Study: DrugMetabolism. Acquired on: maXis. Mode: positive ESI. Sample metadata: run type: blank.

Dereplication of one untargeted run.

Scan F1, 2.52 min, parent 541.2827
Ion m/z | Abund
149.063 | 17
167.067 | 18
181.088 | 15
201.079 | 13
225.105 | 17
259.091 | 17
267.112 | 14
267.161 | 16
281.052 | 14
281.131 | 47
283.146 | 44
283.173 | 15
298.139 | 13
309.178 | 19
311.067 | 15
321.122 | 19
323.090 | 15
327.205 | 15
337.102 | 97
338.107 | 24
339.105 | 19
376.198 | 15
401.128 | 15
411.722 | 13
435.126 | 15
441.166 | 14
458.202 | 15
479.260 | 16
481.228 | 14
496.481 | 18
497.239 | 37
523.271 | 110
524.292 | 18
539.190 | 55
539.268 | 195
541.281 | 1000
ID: Level 4: C30H33FN8O | [M+H]+.
Peak formulas, by exact mass: 181.088: C8H10FN4+ | 225.105: C16H14F+ | 259.091: C19H12F+ | 267.112: C9H12FN8O+ | 298.139: C14H16N7O+ | 309.178: C17H21N6+ | 323.090: C20H11N4O+ | 337.102: C24H14FO+ | 401.128: C20H14FN8O+ (loss of C10H20) | 479.260: C28H31N8+ (loss of C2H3FO) | 481.228: C27H26FN8+ (loss of C3H8O) | 497.239: C29H30FN6O+ (loss of CH4N2) | 523.271: C30H32FN8+ (loss of H2O) | 541.281: C30H34FN8O+ (precursor)

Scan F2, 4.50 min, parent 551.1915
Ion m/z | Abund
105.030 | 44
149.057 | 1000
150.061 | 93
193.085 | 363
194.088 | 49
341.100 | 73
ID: Likely formula C30H30O10 ([M+H]+, ion C30H31O10+). Class: Benzene and substituted derivatives.
Ranked candidates for C30H30O10 [M+H]+: O=C(OCCOCCOC(=O)c1ccccc1C(=O)OCCOCCOC(=O)c1ccccc1)c1ccccc1 (in silico) 22% | not listed 78%
Peak formulas, by exact mass: 149.057: C9H9O2+ | 193.085: C11H13O3+ | 341.100: C19H17O6+

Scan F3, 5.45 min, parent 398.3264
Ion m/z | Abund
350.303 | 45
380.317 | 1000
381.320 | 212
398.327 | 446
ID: Composition C23H44NO4+; not identified further.
Peak formulas, by exact mass: 350.303: C22H40NO2+ (loss of CH4O2) | 380.317: C23H42NO3+ (loss of H2O) | 398.327: C23H44NO4+ (precursor)

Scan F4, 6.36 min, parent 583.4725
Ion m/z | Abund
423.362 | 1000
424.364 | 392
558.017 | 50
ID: Composition C38H63O4+; not identified further.
Peak formulas, by exact mass: 423.362: C30H47O+ (loss of C8H16O3)

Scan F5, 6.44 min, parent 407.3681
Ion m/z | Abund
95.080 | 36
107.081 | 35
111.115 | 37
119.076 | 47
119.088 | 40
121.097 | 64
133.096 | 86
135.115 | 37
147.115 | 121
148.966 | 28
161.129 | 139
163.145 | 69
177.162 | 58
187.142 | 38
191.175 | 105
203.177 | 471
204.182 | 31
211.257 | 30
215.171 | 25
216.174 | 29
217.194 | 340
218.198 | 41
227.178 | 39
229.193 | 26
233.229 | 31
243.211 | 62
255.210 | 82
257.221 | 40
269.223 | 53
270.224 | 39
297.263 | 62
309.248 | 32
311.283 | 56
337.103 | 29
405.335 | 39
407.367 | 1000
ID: Composition C30H47+; not identified further.
Peak formulas, by exact mass: 135.115: C10H15+ | 147.115: C11H15+ | 177.162: C13H21+ | 203.177: C15H23+ | 217.194: C16H25+ (loss of C14H22) | 227.178: C17H23+ (loss of C13H24) | 229.193: C17H25+ (loss of C13H22) | 243.211: C18H27+ (loss of C12H20) | 255.210: C19H27+ (loss of C11H20) | 269.223: C20H29+ (loss of C10H18) | 407.367: C30H47+ (precursor)
